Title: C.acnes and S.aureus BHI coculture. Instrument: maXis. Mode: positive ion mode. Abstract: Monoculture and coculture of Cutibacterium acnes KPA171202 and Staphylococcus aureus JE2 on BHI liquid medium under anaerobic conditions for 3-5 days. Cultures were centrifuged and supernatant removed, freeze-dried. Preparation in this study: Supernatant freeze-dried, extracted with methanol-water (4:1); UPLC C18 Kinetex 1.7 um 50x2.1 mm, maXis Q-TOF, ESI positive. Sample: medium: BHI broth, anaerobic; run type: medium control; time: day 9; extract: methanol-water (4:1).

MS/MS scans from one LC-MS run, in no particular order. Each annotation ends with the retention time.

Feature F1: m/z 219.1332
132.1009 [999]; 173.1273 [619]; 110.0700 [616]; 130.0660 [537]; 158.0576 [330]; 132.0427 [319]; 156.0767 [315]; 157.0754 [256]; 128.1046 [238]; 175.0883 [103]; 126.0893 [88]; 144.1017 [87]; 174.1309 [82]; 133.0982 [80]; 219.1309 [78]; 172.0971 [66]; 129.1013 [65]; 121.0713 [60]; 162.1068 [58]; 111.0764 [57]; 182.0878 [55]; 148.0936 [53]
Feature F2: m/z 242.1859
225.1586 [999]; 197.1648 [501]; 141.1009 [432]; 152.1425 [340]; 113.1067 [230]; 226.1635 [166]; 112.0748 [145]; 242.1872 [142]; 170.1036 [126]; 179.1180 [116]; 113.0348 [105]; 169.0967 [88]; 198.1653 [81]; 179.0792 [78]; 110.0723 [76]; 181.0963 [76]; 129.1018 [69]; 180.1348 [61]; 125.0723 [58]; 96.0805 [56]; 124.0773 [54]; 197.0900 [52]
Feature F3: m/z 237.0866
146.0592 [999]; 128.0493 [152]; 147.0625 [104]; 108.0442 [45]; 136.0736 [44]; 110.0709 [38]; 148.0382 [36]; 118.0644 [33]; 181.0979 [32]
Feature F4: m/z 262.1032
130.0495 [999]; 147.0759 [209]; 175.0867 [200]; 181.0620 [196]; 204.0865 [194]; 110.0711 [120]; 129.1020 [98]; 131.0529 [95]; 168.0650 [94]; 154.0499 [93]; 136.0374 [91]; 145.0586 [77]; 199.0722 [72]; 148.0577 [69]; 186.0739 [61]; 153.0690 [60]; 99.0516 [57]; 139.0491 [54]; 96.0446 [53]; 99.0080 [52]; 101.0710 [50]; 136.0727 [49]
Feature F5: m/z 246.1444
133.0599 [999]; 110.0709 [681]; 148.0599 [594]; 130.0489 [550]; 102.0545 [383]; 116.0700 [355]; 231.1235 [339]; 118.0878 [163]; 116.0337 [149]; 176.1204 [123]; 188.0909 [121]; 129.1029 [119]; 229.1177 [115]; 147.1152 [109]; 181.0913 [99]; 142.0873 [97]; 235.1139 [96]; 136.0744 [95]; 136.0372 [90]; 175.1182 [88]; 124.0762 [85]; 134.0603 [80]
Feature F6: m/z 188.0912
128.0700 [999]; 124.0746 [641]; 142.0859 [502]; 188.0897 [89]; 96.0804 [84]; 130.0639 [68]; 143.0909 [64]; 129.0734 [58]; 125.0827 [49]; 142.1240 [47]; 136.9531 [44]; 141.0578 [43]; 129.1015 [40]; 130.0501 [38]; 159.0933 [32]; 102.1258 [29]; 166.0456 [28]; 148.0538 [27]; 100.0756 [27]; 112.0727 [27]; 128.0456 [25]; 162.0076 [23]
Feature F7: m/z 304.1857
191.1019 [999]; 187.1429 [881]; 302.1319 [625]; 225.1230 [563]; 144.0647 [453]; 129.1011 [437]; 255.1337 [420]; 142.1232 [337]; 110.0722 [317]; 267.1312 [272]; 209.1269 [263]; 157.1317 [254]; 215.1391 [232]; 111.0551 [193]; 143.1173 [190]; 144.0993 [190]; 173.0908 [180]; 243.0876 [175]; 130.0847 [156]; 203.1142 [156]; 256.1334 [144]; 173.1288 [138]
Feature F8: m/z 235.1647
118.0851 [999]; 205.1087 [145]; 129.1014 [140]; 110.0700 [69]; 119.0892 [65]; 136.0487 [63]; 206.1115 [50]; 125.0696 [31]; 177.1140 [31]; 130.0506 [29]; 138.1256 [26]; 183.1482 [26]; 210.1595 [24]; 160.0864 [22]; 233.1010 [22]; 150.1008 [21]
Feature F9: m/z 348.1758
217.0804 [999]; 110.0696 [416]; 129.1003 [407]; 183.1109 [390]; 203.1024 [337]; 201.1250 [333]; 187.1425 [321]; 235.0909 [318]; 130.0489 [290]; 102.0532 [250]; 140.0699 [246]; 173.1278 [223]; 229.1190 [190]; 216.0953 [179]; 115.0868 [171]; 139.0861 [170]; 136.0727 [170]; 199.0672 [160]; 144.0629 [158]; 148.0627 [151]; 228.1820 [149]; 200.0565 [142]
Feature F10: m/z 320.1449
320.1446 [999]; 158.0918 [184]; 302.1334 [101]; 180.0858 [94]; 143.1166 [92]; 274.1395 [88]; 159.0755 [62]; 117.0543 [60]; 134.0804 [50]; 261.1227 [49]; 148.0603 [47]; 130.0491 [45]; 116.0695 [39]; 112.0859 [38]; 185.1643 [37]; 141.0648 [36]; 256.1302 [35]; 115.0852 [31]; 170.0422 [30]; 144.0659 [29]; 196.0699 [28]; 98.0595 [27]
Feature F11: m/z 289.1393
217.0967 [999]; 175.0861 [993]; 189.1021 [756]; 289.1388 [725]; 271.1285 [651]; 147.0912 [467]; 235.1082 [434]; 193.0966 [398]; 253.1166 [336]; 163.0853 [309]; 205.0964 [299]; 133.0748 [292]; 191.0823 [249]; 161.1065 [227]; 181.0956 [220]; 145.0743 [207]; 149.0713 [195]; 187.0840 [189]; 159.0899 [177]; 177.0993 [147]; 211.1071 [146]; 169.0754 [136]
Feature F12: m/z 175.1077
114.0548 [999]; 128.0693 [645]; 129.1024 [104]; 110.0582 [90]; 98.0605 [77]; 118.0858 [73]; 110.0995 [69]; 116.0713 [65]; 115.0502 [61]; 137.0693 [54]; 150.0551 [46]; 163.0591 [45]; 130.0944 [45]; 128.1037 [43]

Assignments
F1 (219.1332): Composition C9H19N2O4+; not identified further. Likely class: Carboxylic acids and derivatives. Eluted at 2.13 min.
Assigned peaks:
129.1013 C6H13N2O+ loss of C3H6O3
132.1009 C6H14NO2+ loss of C3H5NO2
144.1017 C7H14NO2+ loss of C2H5NO2
173.1273 C8H17N2O2+ loss of CH2O2
219.1309 C9H19N2O4+ (precursor)
F2 (242.1859): Ion C12H24N3O2+, likely [M+H]+ of C12H23N3O2; structure open. Eluted at 2.32 min.
Structure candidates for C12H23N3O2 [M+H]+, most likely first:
3-(4-aminobutyl)-6-(2-methylpropyl)piperazine-2,5-dione, CC(C)CC1NC(=O)C(CCCCN)NC1=O (25%)
3-(4-aminobutyl)-6-[(2S)-butan-2-yl]piperazine-2,5-dione, CCC(C)C1NC(=O)C(CCCCN)NC1=O (in silico) (6%)
other (69%)
Assigned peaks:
96.0805 C6H10N+
112.0748 C6H10NO+
113.0348 C4H5N2O2+
113.1067 C6H13N2+
129.1018 C6H13N2O+
141.1009 C7H13N2O+
152.1425 C10H18N+ loss of C2H6N2O2
169.0967 C8H13N2O2+ loss of C4H11N
179.1180 C10H15N2O+ loss of C2H9NO
197.1648 C11H21N2O+ loss of CH3NO
225.1586 C12H21N2O2+ loss of NH3
242.1872 C12H24N3O2+ (precursor)
F3 (237.0866): Ion C11H13N2O4+, likely [M+H]+ of C11H12N2O4; structure open. Eluted at 1.90 min.
Structure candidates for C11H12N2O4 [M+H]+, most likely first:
3-(3-hydroxy-2-oxo-2,3-dihydro-1H-indol-3-yl)-alanine, NC(CC1(O)C(=O)Nc2ccccc21)C(=O)O (22%)
Formylkynurenine, NC(CC(=O)c1ccccc1NC=O)C(=O)O (11%)
other (67%)
Assigned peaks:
108.0442 C6H6NO+
128.0493 C9H6N+
146.0592 C9H8NO+ loss of C2H5NO3
F4 (262.1032): Ion C9H16N3O6+, likely [M+H]+ of C9H15N3O6; structure open. Likely class: Carboxylic acids and derivatives. Eluted at 1.51 min.
Structure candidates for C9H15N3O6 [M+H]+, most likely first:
aspartylglutamine, NC(=O)CCC(NC(=O)C(N)CC(=O)O)C(=O)O (10%)
other (90%)
Assigned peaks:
96.0446 C5H6NO+
99.0080 C4H3O3+
101.0710 C4H9N2O+
110.0711 C5H8N3+
129.1020 C6H13N2O+
130.0495 C5H8NO3+
139.0491 C6H7N2O2+
147.0759 C5H11N2O3+
154.0499 C7H8NO3+
168.0650 C8H10NO3+ loss of CH6N2O3
204.0865 C8H14NO5+ loss of CH2N2O
F5 (246.1444): Ion C10H20N3O4+, likely [M+H]+ of C10H19N3O4; structure open. Eluted at 1.18 min.
Assigned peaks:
102.0545 C4H8NO2+
110.0709 C5H8N3+
116.0337 C4H6NO3+
116.0700 C5H10NO2+
130.0489 C5H8NO3+
133.0599 C4H9N2O3+
136.0744 C8H10NO+
148.0599 C5H10NO4+ loss of C5H10N2
188.0909 C8H14NO4+ loss of C2H6N2
229.1177 C10H17N2O4+ loss of NH3
F6 (188.0912): Ion C8H14NO4+, likely [M+H]+ of C8H13NO4; structure open. Eluted at 1.99 min.
Structure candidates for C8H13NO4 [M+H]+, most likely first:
2-(prop-2-enylamino)pentanedioic acid, C=CCNC(CCC(=O)O)C(=O)O (9%)
6-(carboxymethyl)piperidine-2-carboxylic acid, O=C(O)CC1CCCC(C(=O)O)N1 (6%)
2-(cyclopropylamino)pentanedioic acid, O=C(O)CCC(NC1CC1)C(=O)O (4%)
other (81%)
Assigned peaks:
96.0804 C6H10N+ loss of C2H4O4
124.0746 C7H10NO+ loss of CH2O2 + H2O
128.0700 C6H10NO2+ loss of C2H4O2
142.0859 C7H12NO2+ loss of CH2O2
188.0897 C8H14NO4+ (precursor)
F7 (304.1857): Ion C13H26N3O5+, likely [M+H]+ of C13H25N3O5; structure open. Eluted at 2.27 min.
Assigned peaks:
111.0551 C5H7N2O+
129.1011 C6H13N2O+
130.0847 C6H12NO2+
143.1173 C7H15N2O+
144.0647 C6H10NO3+
173.0908 C7H13N2O3+
187.1429 C9H19N2O2+
191.1019 C7H15N2O4+
209.1269 C11H17N2O2+ loss of C2H9NO3
225.1230 C11H17N2O3+ loss of C2H9NO2
255.1337 C12H19N2O4+ loss of CH7NO
F8 (235.1647): Composition C10H23N2O4+; not identified further. Eluted at 1.13 min.
Assigned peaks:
118.0851 C5H12NO2+
129.1014 C6H13N2O+
F9 (348.1758): Ion C14H26N3O7+, likely [M+H]+ of C14H25N3O7; structure open. Eluted at 2.03 min.
Assigned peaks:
115.0868 C5H11N2O+
130.0489 C5H8NO3+
139.0861 C7H11N2O+
140.0699 C7H10NO2+
148.0627 C8H8N2O+•
173.1278 C8H17N2O2+
187.1425 C9H19N2O2+
200.0565 C11H8N2O2+•
201.1250 C12H15N3+•
203.1024 C8H15N2O4+
217.0804 C8H13N2O5+
229.1190 C13H15N3O+•
235.0909 C8H15N2O6+
F10 (320.1449): Formula C12H21N3O7 ([M+H]+), rings plus double bonds: 4. No structure assigned. Eluted at 1.81 min.
Assigned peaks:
98.0595 C5H8NO+
112.0859 C5H10N3+
115.0852 C5H11N2O+
116.0695 C5H10NO2+
117.0543 C5H9O3+
130.0491 C5H8NO3+
134.0804 C5H12NO3+
141.0648 C6H9N2O2+
143.1166 C7H15N2O+
148.0603 C5H10NO4+
158.0918 C6H12N3O2+
159.0755 C6H11N2O3+
180.0858 C6H14NO5+
185.1643 C10H21N2O+
274.1395 C11H20N3O5+ loss of CH2O2
302.1334 C12H20N3O6+ loss of H2O
320.1446 C12H22N3O7+ (precursor)
F11 (289.1393): Ion C12H21N2O6+, likely [M+H]+ of C12H20N2O6; structure open. Eluted at 1.65 min.
Structure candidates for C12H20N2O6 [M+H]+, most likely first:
4-[6-(2,3,4-trihydroxybutyl)pyrazin-2-yl]butane-1,2,3-triol, OCC(O)C(O)Cc1cncc(CC(O)C(O)CO)n1 (9%)
4-[5-(2,3,4-trihydroxybutyl)pyrazin-2-yl]butane-1,2,3-triol, OCC(O)C(O)Cc1cnc(CC(O)C(O)CO)cn1 (in silico) (6%)
other (85%)
Assigned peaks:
133.0748 C8H9N2+
147.0912 C9H11N2+
161.1065 C10H13N2+
163.0853 C9H11N2O+
169.0754 C11H9N2+
175.0861 C10H11N2O+
181.0956 C9H13N2O2+
189.1021 C11H13N2O+
193.0966 C10H13N2O2+ loss of C2H8O4
205.0964 C11H13N2O2+ loss of CH8O4
211.1071 C10H15N2O3+ loss of C2H6O3
217.0967 C12H13N2O2+ loss of H8O4
253.1166 C12H17N2O4+ loss of 2 H2O
271.1285 C12H19N2O5+ loss of H2O
289.1388 C12H21N2O6+ (precursor)
F12 (175.1077): Composition C7H15N2O3+; not identified further. Eluted at 1.49 min.
Assigned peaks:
98.0605 C5H8NO+ loss of C2H7NO2
114.0548 C5H8NO2+ loss of C2H7NO
115.0502 C4H7N2O2+ loss of C3H8O
118.0858 C5H12NO2+ loss of C2H3NO
128.0693 C6H10NO2+ loss of CH5NO
129.1024 C6H13N2O+ loss of CH2O2
